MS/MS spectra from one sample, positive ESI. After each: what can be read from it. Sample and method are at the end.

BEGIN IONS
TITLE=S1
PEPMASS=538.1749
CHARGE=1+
116.0707 39 C5H10NO2+
120.0808 25 C8H10N+
140.0707 100 C7H10NO2+
150.0552 64 C8H8NO2+
164.0706 44 C9H10NO2+
166.0866 36 C9H12NO2+
182.0812 31 C9H12NO3+
206.0819 27 C11H12NO3+
214.0709 86 C9H12NO5+
227.1029 52
284.1128 35 C13H18NO6+
303.1299 23 C10H23O10+
358.1148 29 C15H20NO9+
376.1244 28 C15H22NO10+
END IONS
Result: Likely formula C21H31NO15 ([M+H]+, ion C21H32NO15+). Confidence 0.90. It comes off at 0.6 min.

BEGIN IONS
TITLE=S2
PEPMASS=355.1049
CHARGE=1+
85.0286 14 C4H5O2+
105.0185 15 C3H5O4+
127.0389 19 C6H7O3+
130.0501 13
135.0456 8
138.0549 16
145.0306 6
163.0390 100 C9H7O3+
164.0427 14
166.0499 39
177.0357 7
192.0390 12
193.0471 10
355.1005 55 C16H19O9+ precursor
END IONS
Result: Ion formula C16H19O9+; adduct and structure open. Confidence 0.93. It comes off at 0.7 min.

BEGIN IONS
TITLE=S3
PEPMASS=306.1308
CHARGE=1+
98.9763 8
132.9600 9
143.0316 100 C4H8NaO4+
158.9987 9
174.9712 8
186.0889 92 C10H13NNaO+
187.0954 14
193.0047 10
206.9843 11
267.0022 27
270.1142 8
285.0128 24
290.1645 7
306.1302 28 C14H21NNaO5+ precursor
END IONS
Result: Likely formula C14H21NO5 ([M+Na]+, ion C14H21NNaO5+). Confidence 0.97. It comes off at 0.9 min.
Structure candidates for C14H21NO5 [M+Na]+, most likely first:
  0.18 3,4,5,6-tetrahydroxy-2-(2-phenylethylamino)hexanal, O=CC(NCCc1ccccc1)C(O)C(O)C(O)CO
  0.82 something else

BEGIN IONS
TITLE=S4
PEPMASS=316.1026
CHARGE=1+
81.0343 3
84.9605 3
85.0285 36 C4H5O2+
91.0399 3
97.0285 11 C5H5O2+
99.0450 3
109.0287 4 C6H5O2+
127.0390 9 C6H7O3+
136.0394 100 C7H6NO2+
137.0427 10
145.0497 7 C6H9O4+
154.0499 72 C7H8NO3+
155.0537 7
253.9965 5
END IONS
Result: Likely formula C13H17NO8 ([M+H]+, ion C13H18NO8+). Confidence 0.99. It comes off at 1.0 min.

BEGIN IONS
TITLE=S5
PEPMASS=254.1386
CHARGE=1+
84.9598 14
105.0699 45 C8H9+
106.0732 5
134.0963 6 C9H12N+
146.0982 3
189.0425 3
204.9363 4
213.9230 5
218.1174 5 C13H16NO2+ (2 H2O lost)
232.9281 8
236.1280 100 C13H18NO3+ (H2O lost)
237.1316 19
250.9384 5
254.1382 11 C13H20NO4+ precursor
END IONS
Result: Likely formula C13H19NO4 ([M+H]+, ion C13H20NO4+). Confidence 0.91. It comes off at 1.0 min.

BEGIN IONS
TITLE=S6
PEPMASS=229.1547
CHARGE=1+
84.0446 10 C4H6NO+
84.9605 4
85.0293 5 C4H5O2+
86.0965 56 C5H12N+
97.0292 3
116.0706 100 C5H10NO2+
117.0751 6
118.0861 10 C5H12NO2+
163.0391 11
169.0359 3
183.1129 16 C9H15N2O2+ (C2H6O lost)
213.1384 6
229.1553 10 C11H21N2O3+ precursor
END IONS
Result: Likely formula C11H20N2O3 ([M+H]+, ion C11H21N2O3+). Confidence 0.94. It comes off at 1.0 min.
Structure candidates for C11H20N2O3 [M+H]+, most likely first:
  0.07 Leucylproline, CC(C)CC(N)C(=O)N1CCCC1C(=O)O
  0.04 H-Ile-Pro-OH, CCC(C)C(N)C(=O)N1CCCC1C(=O)O
  0.89 something else

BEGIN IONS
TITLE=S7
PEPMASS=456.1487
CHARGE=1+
111.0453 4
147.0439 6 C9H7O2+
157.0494 8 C7H9O4+
163.0390 17 C9H7O3+
171.0652 26 C8H11O4+
172.0710 3
237.0098 3
294.0627 5
294.0942 100 C12H17NNaO6+
295.0974 17
456.1494 29 C18H27NNaO11+ precursor
END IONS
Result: Likely formula C18H27NO11 ([M+Na]+, ion C18H27NNaO11+). Another ion of the same compound would help confirm this. Confidence 0.93. It comes off at 1.0 min.

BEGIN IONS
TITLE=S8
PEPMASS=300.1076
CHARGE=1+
85.0285 50 C4H5O2+
97.0293 11 C5H5O2+
120.0444 100 C7H6NO+
121.0490 5
127.0405 13
132.0458 8
134.0615 10
136.0637 15
138.0550 58 C7H8NO2+
140.0721 5
162.0573 11
163.0411 10
198.0551 26 C12H8NO2+
264.0898 10
END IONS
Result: Likely formula C13H17NO7 ([M+H]+, ion C13H18NO7+). Confidence 0.97. It comes off at 1.0 min.
Structure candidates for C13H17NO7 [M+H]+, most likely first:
  0.36 O=C(O)c1ccccc1NC1OC(CO)C(O)C(O)C1O
  0.05 anthraniloyl-O-glucose, Nc1ccccc1C(=O)OC1OC(CO)C(O)C(O)C1O
  0.59 something else

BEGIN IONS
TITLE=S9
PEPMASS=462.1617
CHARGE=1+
85.0285 37 C4H5O2+
97.0294 11 C5H5O2+
120.0445 89 C7H6NO+
121.0489 8
127.0392 14 C6H7O3+
138.0550 100 C7H8NO2+
145.0511 8
162.0571 11
163.0393 13 C9H7O3+
180.0678 9
198.0553 16 C12H8NO2+
216.0684 7
264.0864 25 C13H14NO5+
300.1115 8
END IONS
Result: Likely formula C19H27NO12 ([M+H]+, ion C19H28NO12+). Confidence 0.99. It comes off at 1.1 min.

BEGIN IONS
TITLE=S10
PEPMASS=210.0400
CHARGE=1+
84.9606 16
98.9762 12
136.0398 22 C7H6NO2+ (C2H2O3 lost)
138.0548 31 C7H8NO2+ (C2O3 lost)
150.0191 21 C7H4NO3+ (C2H4O2 lost)
164.0344 61 C8H6NO3+ (CH2O2 lost)
165.0421 38 C8H7NO3+•
166.0501 52 C8H8NO3+ (CO2 lost)
167.0213 64 C7H5NO4+•
179.0235 12
182.0449 100 C8H8NO4+ (CO lost)
192.1018 28
194.0446 72
210.0397 89 C9H8NO5+ precursor
END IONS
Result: Ion formula probably C9H8NO5+. Confidence 0.76. It comes off at 1.2 min.

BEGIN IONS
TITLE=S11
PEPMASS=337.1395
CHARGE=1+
85.0286 8 C4H5O2+
97.0285 3
127.0392 3
145.0499 2
145.0759 4 C9H9N2+
157.0762 22 C10H9N2+
158.0796 2
175.0868 100 C10H11N2O+
176.0903 13
337.1404 5 C16H21N2O6+ precursor
END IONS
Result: Likely formula C16H20N2O6 ([M+H]+, ion C16H21N2O6+). Confidence 0.97. It comes off at 1.6 min.

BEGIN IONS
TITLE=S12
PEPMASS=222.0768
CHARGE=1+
91.0542 9 C7H7+
119.0493 25 C8H7O+
130.0651 48 C9H8N+ (C2H4O4 lost)
136.0394 9 C7H6NO2+ (C4H6O2 lost)
148.0759 18 C9H10NO+ (C2H2O3 lost)
155.9747 11
158.0601 20 C10H8NO+ (CH2O2 + H2O lost)
163.0390 24 C9H7O3+ (C2H5NO lost)
163.0777 10
164.0364 33
176.0707 100 C10H10NO2+ (CH2O2 lost)
177.0744 12
178.1227 18
222.0791 10
END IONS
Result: Likely formula C11H11NO4 ([M+H]+, ion C11H12NO4+). Confidence 0.97. It comes off at 1.8 min.

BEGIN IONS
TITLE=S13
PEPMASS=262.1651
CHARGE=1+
88.0395 8 C3H6NO2+
116.0706 16 C5H10NO2+
120.0809 15 C8H10N+
163.1130 4
166.1230 9 C10H16NO+ (C2H8O4 lost)
182.1568 12
184.1332 100 C10H18NO2+ (C2H6O3 lost)
185.1367 13
202.1469 6
208.1368 7
226.1437 19 C12H20NO3+ (2 H2O lost)
227.1498 3
244.1558 7 C12H22NO4+ (H2O lost)
262.1647 41 C12H24NO5+ precursor
END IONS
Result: Likely formula C12H23NO5 ([M+H]+, ion C12H24NO5+). Confidence 0.98. It comes off at 1.9 min.

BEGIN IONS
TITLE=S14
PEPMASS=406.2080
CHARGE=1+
121.0648 9 C8H9O+
131.0855 47 C10H11+
145.1012 9 C11H13+
147.0440 6 C9H7O2+
149.0962 17 C10H13O+
162.0220 10
163.1119 7 C11H15O+
177.0546 13 C10H9O3+
191.1066 25 C12H15O2+
199.0365 22
209.1173 100 C12H17O3+
210.1208 15
231.0112 11
259.1108 29
END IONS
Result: Likely formula C18H28O9 ([M+NH4]+, ion C18H32NO9+). Confidence 0.93. It comes off at 1.9 min.
Structure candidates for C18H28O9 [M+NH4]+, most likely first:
  0.14 CC=CC(CC1C(=O)CCC1CC(=O)O)OC1OC(CO)C(O)C(O)C1O
  0.14 beta-Glucopyranosyl-11-hydroxyjasmonic acid, CC(C=CCC1C(=O)CCC1CC(=O)O)OC1OC(CO)C(O)C(O)C1O
  0.09 O=C(O)CC1CCC(=O)C1CCC=CCOC1OC(CO)C(O)C(O)C1O
  0.05 O=C(O)CC1CCC(=O)C1CC=CCCOC1C(CO)OC(O)C(O)C1O
  0.58 something else

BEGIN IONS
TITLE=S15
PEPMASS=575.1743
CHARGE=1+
177.0543 4 C10H9O3+
185.0419 9 C6H10NaO5+
349.1262 19
350.1290 5
413.1207 100 C20H22NaO8+
414.1240 29
415.1272 4
575.1736 60 C26H32NaO13+ precursor
END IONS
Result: Likely formula C26H32O13 ([M+Na]+, ion C26H32NaO13+). Confidence 0.99. It comes off at 2.1 min.

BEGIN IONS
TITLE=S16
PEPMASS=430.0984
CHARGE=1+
81.0337 5 C5H5O+
85.0285 24 C4H5O2+
87.0077 8 C3H3O3+
97.0285 19 C5H5O2+
105.0182 18 C3H5O4+
109.0285 16 C6H5O2+
117.0910 6 C6H13O2+
127.0390 29 C6H7O3+
136.0394 5 C7H6NO2+
145.0495 10 C6H9O4+
159.0289 6 C6H7O5+
164.0343 100 C8H6NO3+
165.0378 10
251.1853 11
END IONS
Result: Likely formula C17H19NO12 ([M+H]+, ion C17H20NO12+). Confidence 0.98. It comes off at 2.2 min.
Structure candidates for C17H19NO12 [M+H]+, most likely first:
  0.16 O=C(O)CC(=O)OCC1OC(OC2Oc3ccccc3N(O)C2=O)C(O)C(O)C1O (in silico)
  0.84 something else

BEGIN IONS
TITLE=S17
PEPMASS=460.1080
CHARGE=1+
95.0502 6 C6H7O+
97.0295 6
110.0604 10 C6H8NO+
123.0456 5
123.1180 3
145.0503 4
163.0392 10
166.0501 88 C8H8NO3+
167.0535 9
194.0449 100 C9H8NO4+
195.0484 12
212.0588 8
216.1271 6
246.1340 17
END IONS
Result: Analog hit: DIMBOA + O-Hex | COc1ccc2c(c1)OC(OC1OC(CO)C(O)C(O)C1O)C(=O)N2O | [M+H]+ | delta +86.0004 | +C3H2O3. Likely C18H21NO13, observed as [M+H]+. The formula is firmer than the structure. It comes off at 2.3 min.

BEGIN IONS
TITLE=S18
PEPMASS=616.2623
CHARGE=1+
121.0663 15
149.0618 34
153.0927 6
161.0620 21
177.0571 24 C13H7N+•
181.0886 24 C13H11N+•
191.0731 22 C14H9N+•
193.0856 26 C11H13O3+
209.0810 100 C11H13O4+
210.0872 8
245.1526 6 C16H21O2+
291.1253 20 C19H17NO2+•
453.1792 13 C25H27NO7+•
454.1862 14 C25H28NO7+
END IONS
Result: Ion formula C28H42NO14+; adduct and structure open. Confidence 1.00. It comes off at 2.3 min.

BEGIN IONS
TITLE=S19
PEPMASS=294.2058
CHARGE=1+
81.0707 4 C6H9+
84.0453 4 C4H6NO+
84.9604 3
85.0286 7 C4H5O2+
95.0501 1 C6H7O+
95.0865 5 C7H11+
101.0606 2 C5H9O2+
109.1016 2 C8H13+
121.1022 1
123.0816 1
226.1837 5
276.1990 2
278.1751 8 C16H24NO3+ (CH4 lost)
294.2060 100 C17H28NO3+ precursor
END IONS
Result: Ion formula C17H28NO3+; adduct and structure open. Confidence 0.95. It comes off at 2.3 min.

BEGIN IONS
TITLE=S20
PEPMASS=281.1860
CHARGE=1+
84.9598 3
102.9701 1
121.0649 2 C8H9O+
138.0788 2
151.0866 1
167.1181 1
208.1331 1 C12H18NO2+ (C3H7NO lost)
217.0753 1
219.1859 1
235.1808 2 C14H23N2O+ (CH2O2 lost)
239.0894 1
263.1753 24 C15H23N2O2+ (H2O lost)
264.1795 5
281.1857 100 C15H25N2O3+ precursor
END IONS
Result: Likely formula C15H24N2O3 ([M+H]+, ion C15H25N2O3+). Confidence 0.85. It comes off at 2.3 min.

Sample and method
Organism or sample type: Zea mays
Instrument: Q-Exactive
Preparation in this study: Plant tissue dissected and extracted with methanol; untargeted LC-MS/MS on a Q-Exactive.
Material: corn plant tissue
Treatment: untreated control
Extract: methanol
Data set: Corn-Bacillus Interaction V
Keywords: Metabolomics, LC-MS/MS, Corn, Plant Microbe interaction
